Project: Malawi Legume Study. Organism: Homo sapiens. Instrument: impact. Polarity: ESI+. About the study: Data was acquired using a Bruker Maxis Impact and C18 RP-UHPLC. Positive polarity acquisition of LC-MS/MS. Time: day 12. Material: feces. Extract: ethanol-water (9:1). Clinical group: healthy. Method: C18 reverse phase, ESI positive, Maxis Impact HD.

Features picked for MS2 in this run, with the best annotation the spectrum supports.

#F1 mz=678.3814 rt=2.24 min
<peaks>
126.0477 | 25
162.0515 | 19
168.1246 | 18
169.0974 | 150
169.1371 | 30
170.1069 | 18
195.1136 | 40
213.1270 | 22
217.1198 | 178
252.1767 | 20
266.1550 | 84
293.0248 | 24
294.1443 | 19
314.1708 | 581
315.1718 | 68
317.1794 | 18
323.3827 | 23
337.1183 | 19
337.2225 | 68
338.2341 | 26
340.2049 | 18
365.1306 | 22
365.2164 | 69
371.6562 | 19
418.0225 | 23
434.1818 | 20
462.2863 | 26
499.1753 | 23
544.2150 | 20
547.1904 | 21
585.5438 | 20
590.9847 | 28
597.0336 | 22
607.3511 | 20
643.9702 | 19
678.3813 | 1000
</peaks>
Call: Likely formula C32H51N7O9 ([M+H]+, ion C32H52N7O9+). Class: Polypeptides. (p = 0.93).
Fragment ions: m/z 169.0974 C8H13N2O2+ | m/z 195.1136 C10H15N2O2+ | m/z 678.3813 C32H52N7O9+ (precursor)
Possible structures for C32H51N7O9 [M+H]+ (probability): CC(N)C(=O)N1CCCC1C(=O)N1CCCC1C(=O)NC(C(=O)N1CCCC1C(=O)N1CCCC1C(=O)NC(C(=O)O)C(C)O)C(C)C (in silico): 0.20 | other: 0.80

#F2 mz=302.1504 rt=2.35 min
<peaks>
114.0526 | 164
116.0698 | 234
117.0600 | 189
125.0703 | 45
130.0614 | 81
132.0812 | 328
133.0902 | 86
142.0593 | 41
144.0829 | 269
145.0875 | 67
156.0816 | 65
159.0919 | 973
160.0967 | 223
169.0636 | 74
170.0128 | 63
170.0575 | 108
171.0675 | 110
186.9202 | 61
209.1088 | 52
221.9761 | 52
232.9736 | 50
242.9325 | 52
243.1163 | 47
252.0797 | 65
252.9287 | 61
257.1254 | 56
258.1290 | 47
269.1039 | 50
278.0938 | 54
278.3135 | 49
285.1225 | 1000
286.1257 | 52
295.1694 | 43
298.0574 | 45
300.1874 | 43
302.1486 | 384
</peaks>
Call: trp-pro, NC(Cc1c[nH]c2ccccc12)C(=O)N1CCCC1C(=O)O or a close isomer (C16H19N3O3, [M+H]+). Class: Carboxylic acids and derivatives. (p = 0.98).
Fragment ions: m/z 116.0698 C5H10NO2+ | m/z 125.0703 C6H9N2O+ | m/z 130.0614 C4H8N3O2+ | m/z 132.0812 C9H10N+ | m/z 156.0816 C11H10N+ | m/z 159.0919 C10H11N2+ | m/z 170.0575 C6H8N3O3+ | m/z 209.1088 C14H13N2+ | m/z 285.1225 C16H17N2O3+ | m/z 302.1486 C16H20N3O3+ (precursor)
Possible structures for C16H19N3O3 [M+H]+ (probability): trp-pro, NC(Cc1c[nH]c2ccccc12)C(=O)N1CCCC1C(=O)O: 0.98 | other: 0.02

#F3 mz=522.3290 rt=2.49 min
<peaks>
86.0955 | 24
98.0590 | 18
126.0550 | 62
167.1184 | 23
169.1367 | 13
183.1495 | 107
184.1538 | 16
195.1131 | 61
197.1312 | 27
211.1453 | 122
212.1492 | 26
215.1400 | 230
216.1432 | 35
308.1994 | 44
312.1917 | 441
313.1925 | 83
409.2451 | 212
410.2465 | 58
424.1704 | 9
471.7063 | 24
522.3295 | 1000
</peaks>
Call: Likely formula C26H43N5O6 ([M+H]+, ion C26H44N5O6+). Class: Polypeptides. (p = 0.97).
Fragment ions: m/z 86.0955 C5H12N+ | m/z 126.0550 C6H8NO2+ | m/z 167.1184 C9H15N2O+ | m/z 183.1495 C10H19N2O+ | m/z 195.1131 C10H15N2O2+ | m/z 197.1312 C15H17+ | m/z 211.1453 C11H19N2O2+ | m/z 215.1400 C10H19N2O3+ | m/z 308.1994 C16H26N3O3+ | m/z 312.1917 C15H26N3O4+ | m/z 522.3295 C26H44N5O6+ (precursor)
Possible structures for C26H43N5O6 [M+H]+ (probability): CCC(C)C(N)C(=O)N1CCCC1C(=O)N1CCCC1C(=O)N1CCCC1C(=O)NC(C(=O)O)C(C)C (in silico): 0.08 | CC(C)CC(N)C(=O)N1CCCC1C(=O)N1CCCC1C(=O)N1CCCC1C(=O)NC(C(=O)O)C(C)C (in silico): 0.08 | other: 0.84

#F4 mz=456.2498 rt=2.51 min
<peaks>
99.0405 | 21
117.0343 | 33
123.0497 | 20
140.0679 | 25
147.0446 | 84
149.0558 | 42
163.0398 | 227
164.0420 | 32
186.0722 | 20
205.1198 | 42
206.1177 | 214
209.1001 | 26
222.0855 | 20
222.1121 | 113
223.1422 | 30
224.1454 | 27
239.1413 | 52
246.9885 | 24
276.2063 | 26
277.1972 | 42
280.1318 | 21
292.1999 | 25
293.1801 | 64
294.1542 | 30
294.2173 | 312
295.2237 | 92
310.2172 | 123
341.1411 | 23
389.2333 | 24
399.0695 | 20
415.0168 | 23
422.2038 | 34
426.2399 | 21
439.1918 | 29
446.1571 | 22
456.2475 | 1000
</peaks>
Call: Likely formula C25H33N3O5 ([M+H]+, ion C25H34N3O5+). (p = 0.93).
Fragment ions: m/z 117.0343 C8H5O+ | m/z 147.0446 C9H7O2+ | m/z 149.0558 C4H9N2O4+ | m/z 163.0398 C9H7O3+ | m/z 205.1198 C8H17N2O4+ | m/z 206.1177 C12H16NO2+ | m/z 222.0855 C10H12N3O3+ | m/z 222.1121 C12H16NO3+ | m/z 224.1454 C16H18N+ | m/z 276.2063 C16H26N3O+ | m/z 277.1972 C21H25+ | m/z 294.2173 C16H28N3O2+ | m/z 310.2172 C21H28NO+ | m/z 389.2333 C23H33O5+ | m/z 422.2038 C24H28N3O4+ | m/z 426.2399 C24H32N3O4+ | m/z 456.2475 C25H34N3O5+ (precursor)

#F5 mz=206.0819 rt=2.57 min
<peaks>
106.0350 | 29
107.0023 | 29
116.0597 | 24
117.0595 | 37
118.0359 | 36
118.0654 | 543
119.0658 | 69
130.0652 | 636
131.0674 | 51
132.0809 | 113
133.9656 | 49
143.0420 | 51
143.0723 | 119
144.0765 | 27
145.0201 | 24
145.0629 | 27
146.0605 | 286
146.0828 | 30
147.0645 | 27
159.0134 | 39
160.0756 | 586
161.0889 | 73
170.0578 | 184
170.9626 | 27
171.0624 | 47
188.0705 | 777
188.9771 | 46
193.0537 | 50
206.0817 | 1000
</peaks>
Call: Indolelactic acid, C11H11NO3, [M+H]+, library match (level 2). SMILES O=C(O)C(O)Cc1c[nH]c2ccccc12. Compound class: Organoheterocyclic compounds / Indoles and derivatives.
Fragment ions: m/z 118.0654 C8H8N+ | m/z 130.0652 C9H8N+ indolylmethyl (quinolinium) | m/z 132.0809 C9H10N+ | m/z 146.0605 C9H8NO+ | m/z 160.0756 C10H10NO+ | m/z 188.0705 C11H10NO2+ | m/z 206.0817 C11H12NO3+ (precursor)

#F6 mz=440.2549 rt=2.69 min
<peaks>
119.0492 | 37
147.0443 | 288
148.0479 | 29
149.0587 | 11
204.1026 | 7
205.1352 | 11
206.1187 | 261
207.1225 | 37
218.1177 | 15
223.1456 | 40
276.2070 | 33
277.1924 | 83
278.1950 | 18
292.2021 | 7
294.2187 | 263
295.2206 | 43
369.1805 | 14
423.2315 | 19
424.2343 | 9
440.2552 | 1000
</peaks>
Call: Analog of Dicoumaroyl Spermidine (O=C(C=Cc1ccc(O)cc1)NCCCCNCCCNC(=O)C=Cc1ccc(O)cc1); mass difference +2.0157, +H2. Ion C25H34N3O4+, neutral C25H33N3O4. Suggests two more hydrogens (a reduced form). Treat the relationship as a lead only.
Fragment ions: m/z 119.0492 C8H7O+ | m/z 147.0443 C9H7O2+ | m/z 149.0587 C9H9O2+ | m/z 204.1026 C12H14NO2+ | m/z 205.1352 C12H17N2O+ | m/z 206.1187 C12H16NO2+ | m/z 223.1456 C12H19N2O2+ | m/z 276.2070 C16H26N3O+ | m/z 292.2021 C16H26N3O2+ | m/z 440.2552 C25H34N3O4+ (precursor)

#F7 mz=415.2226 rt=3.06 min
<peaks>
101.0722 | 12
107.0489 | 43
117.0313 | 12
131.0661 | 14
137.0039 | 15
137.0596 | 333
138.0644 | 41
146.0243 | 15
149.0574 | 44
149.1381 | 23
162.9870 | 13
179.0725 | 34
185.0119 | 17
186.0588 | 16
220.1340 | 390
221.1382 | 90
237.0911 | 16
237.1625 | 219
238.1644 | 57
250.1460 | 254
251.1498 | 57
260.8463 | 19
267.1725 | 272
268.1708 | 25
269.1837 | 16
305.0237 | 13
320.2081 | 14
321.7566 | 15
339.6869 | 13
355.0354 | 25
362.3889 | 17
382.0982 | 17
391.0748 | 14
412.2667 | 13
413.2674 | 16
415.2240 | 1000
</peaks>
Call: Likely formula C23H30N2O5 ([M+H]+, ion C23H31N2O5+). Class: Phenols. (p = 0.96).
Fragment ions: m/z 107.0489 C7H7O+ | m/z 137.0596 C8H9O2+ | m/z 149.0574 C4H9N2O4+ | m/z 220.1340 C13H18NO2+ | m/z 237.0911 C16H13O2+ | m/z 250.1460 C14H20NO3+ | m/z 268.1708 C18H22NO+ | m/z 269.1837 C14H25N2O3+ | m/z 415.2240 C23H31N2O5+ (precursor)
Possible structures for C23H30N2O5 [M+H]+ (probability): COc1cc(CCC(=O)NCCCCNC(=O)CCc2ccc(O)cc2)ccc1O (in silico): 0.20 | other: 0.80

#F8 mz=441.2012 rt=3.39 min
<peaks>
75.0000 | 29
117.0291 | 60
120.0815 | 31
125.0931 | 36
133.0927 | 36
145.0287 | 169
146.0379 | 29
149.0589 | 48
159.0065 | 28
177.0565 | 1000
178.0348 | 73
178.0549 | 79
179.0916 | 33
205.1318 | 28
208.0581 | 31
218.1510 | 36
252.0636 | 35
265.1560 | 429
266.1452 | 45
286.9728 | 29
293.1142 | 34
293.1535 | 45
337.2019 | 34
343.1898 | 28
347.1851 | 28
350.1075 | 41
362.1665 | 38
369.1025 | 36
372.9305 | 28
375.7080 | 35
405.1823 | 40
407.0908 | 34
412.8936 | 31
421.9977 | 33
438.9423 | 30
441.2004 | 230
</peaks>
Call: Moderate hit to Diferuloyl putrescine, COc1cc(C=CC(=O)NCCCCNC(=O)C=Cc2ccc(O)c(OC)c2)ccc1O; C24H28N2O6 as [M+H]+. The formula is firmer than the structure. Compound class: Phenols.
Fragment ions: m/z 117.0291 C3H5N2O3+ | m/z 145.0287 C9H5O2+ | m/z 149.0589 C9H9O2+ | m/z 177.0565 C10H9O3+ | m/z 441.2004 C24H29N2O6+ (precursor)

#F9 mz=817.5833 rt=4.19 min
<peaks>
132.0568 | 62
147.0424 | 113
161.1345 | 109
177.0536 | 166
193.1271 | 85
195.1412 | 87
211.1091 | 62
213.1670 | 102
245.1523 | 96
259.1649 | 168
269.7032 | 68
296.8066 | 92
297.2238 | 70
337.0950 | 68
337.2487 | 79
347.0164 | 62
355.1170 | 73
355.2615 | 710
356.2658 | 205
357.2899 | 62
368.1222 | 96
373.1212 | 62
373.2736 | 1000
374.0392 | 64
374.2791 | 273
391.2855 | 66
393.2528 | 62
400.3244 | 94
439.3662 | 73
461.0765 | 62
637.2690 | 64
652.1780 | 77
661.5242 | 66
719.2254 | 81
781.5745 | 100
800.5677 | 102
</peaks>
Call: Composition C48H81O10+; not identified further. (p = 0.92).
Fragment ions: m/z 147.0424 C9H7O2+ | m/z 177.0536 C10H9O3+ | m/z 245.1523 C16H21O2+ | m/z 297.2238 C21H29O+ | m/z 337.0950 C16H17O8+ | m/z 355.1170 C20H19O6+ | m/z 355.2615 C24H35O2+ | m/z 373.2736 C24H37O3+ | m/z 391.2855 C24H39O4+ | m/z 393.2528 C19H37O8+ | m/z 661.5242 C37H73O9+

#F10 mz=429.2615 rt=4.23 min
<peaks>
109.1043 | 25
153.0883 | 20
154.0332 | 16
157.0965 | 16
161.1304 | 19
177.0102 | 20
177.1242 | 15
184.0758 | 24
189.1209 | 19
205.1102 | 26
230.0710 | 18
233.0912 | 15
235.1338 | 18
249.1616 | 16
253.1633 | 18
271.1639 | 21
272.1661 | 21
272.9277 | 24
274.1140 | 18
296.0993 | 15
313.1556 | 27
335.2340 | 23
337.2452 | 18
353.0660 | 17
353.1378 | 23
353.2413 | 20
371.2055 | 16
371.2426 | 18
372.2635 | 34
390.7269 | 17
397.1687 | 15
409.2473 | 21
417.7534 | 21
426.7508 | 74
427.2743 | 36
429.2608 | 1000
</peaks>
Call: Unassigned.

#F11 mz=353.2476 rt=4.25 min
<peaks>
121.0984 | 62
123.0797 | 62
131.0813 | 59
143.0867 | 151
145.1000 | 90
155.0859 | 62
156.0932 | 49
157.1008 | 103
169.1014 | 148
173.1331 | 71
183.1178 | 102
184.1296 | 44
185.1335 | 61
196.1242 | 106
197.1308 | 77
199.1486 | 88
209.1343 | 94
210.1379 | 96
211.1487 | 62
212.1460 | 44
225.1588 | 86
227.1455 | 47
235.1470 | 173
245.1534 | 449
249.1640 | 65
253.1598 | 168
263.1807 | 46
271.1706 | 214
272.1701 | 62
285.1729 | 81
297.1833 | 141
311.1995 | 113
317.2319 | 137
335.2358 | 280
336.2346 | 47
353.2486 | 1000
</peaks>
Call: Composition C24H33O2+; not identified further. Class: Steroids and steroid derivatives. May be an in-source fragment. (p = 1.00).
Fragment ions: m/z 123.0797 C8H11O+ | m/z 143.0867 C11H11+ | m/z 145.1000 C11H13+ | m/z 155.0859 C12H11+ | m/z 157.1008 C12H13+ | m/z 169.1014 C13H13+ | m/z 173.1331 C13H17+ | m/z 183.1178 C14H15+ | m/z 185.1335 C14H17+ | m/z 197.1308 C15H17+ | m/z 199.1486 C15H19+ | m/z 209.1343 C16H17+ | m/z 211.1487 C16H19+ | m/z 227.1455 C16H19O+ | m/z 235.1470 C18H19+ | m/z 245.1534 C16H21O2+ | m/z 249.1640 C19H21+ | m/z 253.1598 C18H21O+ | m/z 263.1807 C20H23+ | m/z 271.1706 C18H23O2+ | m/z 297.1833 C20H25O2+ | m/z 311.1995 C21H27O2+ | m/z 335.2358 C24H31O+ | m/z 353.2486 C24H33O2+ (precursor)

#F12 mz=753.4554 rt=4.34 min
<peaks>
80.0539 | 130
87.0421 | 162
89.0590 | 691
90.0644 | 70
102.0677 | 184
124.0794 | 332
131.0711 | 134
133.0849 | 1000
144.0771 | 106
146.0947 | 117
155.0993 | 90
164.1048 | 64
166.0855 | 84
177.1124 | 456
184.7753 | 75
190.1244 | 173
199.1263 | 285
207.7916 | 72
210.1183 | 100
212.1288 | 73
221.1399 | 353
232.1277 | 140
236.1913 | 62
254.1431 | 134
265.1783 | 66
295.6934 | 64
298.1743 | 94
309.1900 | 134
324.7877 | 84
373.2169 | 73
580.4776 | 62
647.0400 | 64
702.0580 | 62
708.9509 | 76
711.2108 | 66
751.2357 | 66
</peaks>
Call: Unknown.

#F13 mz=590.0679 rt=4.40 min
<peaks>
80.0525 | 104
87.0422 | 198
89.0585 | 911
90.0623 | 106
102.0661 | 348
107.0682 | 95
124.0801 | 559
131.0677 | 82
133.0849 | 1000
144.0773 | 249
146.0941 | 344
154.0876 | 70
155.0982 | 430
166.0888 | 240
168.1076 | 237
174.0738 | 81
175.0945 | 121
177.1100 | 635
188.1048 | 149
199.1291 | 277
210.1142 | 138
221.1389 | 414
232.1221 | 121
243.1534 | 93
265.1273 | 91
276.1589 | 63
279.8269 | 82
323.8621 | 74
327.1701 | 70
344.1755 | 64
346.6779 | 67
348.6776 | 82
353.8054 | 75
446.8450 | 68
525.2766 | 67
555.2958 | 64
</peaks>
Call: No annotation.

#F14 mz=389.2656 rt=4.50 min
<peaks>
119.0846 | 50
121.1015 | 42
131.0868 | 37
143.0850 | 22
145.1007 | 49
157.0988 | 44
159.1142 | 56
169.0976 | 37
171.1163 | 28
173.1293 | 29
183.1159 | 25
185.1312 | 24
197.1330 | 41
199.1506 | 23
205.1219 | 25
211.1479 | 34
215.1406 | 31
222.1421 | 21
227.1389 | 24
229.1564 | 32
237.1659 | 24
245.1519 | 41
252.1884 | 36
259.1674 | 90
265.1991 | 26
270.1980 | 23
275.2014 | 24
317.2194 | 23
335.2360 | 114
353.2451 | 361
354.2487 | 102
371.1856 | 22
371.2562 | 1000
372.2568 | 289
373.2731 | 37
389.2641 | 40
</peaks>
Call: Composition C24H37O4+; not identified further. Class: Steroids and steroid derivatives. (p = 0.99).
Fragment ions: m/z 119.0846 C9H11+ | m/z 121.1015 C9H13+ | m/z 145.1007 C11H13+ | m/z 197.1330 C15H17+ | m/z 245.1519 C16H21O2+ | m/z 259.1674 C17H23O2+ | m/z 335.2360 C24H31O+ | m/z 353.2451 C24H33O2+ | m/z 371.2562 C24H35O3+

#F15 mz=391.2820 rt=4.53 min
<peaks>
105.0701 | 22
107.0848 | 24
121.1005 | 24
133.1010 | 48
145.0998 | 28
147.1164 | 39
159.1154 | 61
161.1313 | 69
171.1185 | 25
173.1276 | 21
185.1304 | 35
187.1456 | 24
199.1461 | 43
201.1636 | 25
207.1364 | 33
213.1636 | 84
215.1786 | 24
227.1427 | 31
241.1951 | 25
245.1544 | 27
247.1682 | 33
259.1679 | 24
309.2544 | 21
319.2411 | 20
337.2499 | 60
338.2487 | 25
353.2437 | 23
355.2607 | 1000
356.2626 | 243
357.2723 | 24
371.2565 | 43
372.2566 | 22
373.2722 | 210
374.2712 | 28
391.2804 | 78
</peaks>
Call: cholic acid, C24H40O5, [M+H-H2O]+, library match (level 2). SMILES CC(CCC(=O)O)C1CCC2C3C(O)CC4CC(O)CCC4(C)C3CC(O)C12C Alternative with the same formula: 1beta,3alpha,7alpha-Trihydroxy-5beta-cholan-24-oic Acid (CC(CCC(=O)O)C1CCC2C3C(O)CC4CC(O)CC(O)C4(C)C3CCC12C). Class: Steroids and steroid derivatives.
Fragment ions: m/z 105.0701 C8H9+ | m/z 107.0848 C8H11+ | m/z 121.1005 C9H13+ | m/z 133.1010 C10H13+ | m/z 145.0998 C11H13+ | m/z 147.1164 C11H15+ | m/z 159.1154 C12H15+ | m/z 161.1313 C12H17+ | m/z 171.1185 C13H15+ | m/z 199.1461 C15H19+ | m/z 201.1636 C15H21+ | m/z 207.1364 C13H19O2+ | m/z 213.1636 C16H21+ | m/z 215.1786 C16H23+ | m/z 241.1951 C18H25+ | m/z 245.1544 C16H21O2+ | m/z 247.1682 C16H23O2+ | m/z 259.1679 C17H23O2+ | m/z 309.2544 C23H33+ | m/z 319.2411 C24H31+ | m/z 337.2499 C24H33O+ | m/z 355.2607 C24H35O2+ | m/z 373.2722 C24H37O3+ | m/z 391.2804 C24H39O4+ (precursor)

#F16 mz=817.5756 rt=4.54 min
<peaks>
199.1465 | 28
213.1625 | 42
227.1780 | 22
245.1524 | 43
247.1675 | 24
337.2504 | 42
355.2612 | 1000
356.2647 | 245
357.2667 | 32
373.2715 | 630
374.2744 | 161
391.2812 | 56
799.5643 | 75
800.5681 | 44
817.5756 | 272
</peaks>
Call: Tentative composition C48H81O10+. (p = 0.72).
Fragment ions: m/z 213.1625 C16H21+ | m/z 245.1524 C16H21O2+ | m/z 337.2504 C24H33O+ | m/z 355.2612 C24H35O2+ | m/z 373.2715 C24H37O3+ | m/z 391.2812 C24H39O4+ | m/z 799.5643 C48H79O9+ | m/z 817.5756 C48H81O10+ (precursor)

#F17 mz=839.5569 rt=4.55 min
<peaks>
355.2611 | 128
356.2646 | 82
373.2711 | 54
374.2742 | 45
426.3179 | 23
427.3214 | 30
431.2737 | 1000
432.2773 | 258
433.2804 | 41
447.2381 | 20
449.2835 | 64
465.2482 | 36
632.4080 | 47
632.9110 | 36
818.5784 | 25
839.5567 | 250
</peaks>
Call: Composition C48H80NaO10+; not identified further. Class: Steroids and steroid derivatives. (p = 1.00)

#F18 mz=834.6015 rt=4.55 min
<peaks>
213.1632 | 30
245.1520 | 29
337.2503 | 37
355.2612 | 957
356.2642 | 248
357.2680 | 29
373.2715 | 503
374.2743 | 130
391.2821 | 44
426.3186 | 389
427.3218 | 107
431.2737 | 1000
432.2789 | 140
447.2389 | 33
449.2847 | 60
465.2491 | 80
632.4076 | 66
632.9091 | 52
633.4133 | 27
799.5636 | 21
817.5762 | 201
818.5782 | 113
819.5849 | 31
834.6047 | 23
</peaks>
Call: Composition C48H84NO10+; not identified further. Class: Steroids and steroid derivatives. (p = 0.97).
Fragment ions: m/z 355.2612 C24H35O2+ | m/z 373.2715 C24H37O3+ | m/z 391.2821 C24H39O4+ | m/z 431.2737 C33H35+ | m/z 449.2847 C33H37O+ | m/z 465.2491 C25H37O8+ | m/z 817.5762 C48H81O10+ | m/z 818.5782 C47H80NO10+ | m/z 834.6047 C48H84NO10+ (precursor)
